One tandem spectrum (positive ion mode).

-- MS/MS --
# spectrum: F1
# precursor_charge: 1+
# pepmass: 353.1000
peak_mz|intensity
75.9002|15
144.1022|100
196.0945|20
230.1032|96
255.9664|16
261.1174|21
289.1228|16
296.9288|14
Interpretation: Not annotated. Observed at 269 s.

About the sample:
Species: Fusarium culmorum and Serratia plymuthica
MS platform: Q-Exactive
Preparation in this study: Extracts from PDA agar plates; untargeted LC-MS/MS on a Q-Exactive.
Treatment: co-culture interaction zone
Medium: PDA agar
Title: Fusarium - Serratia Interaction
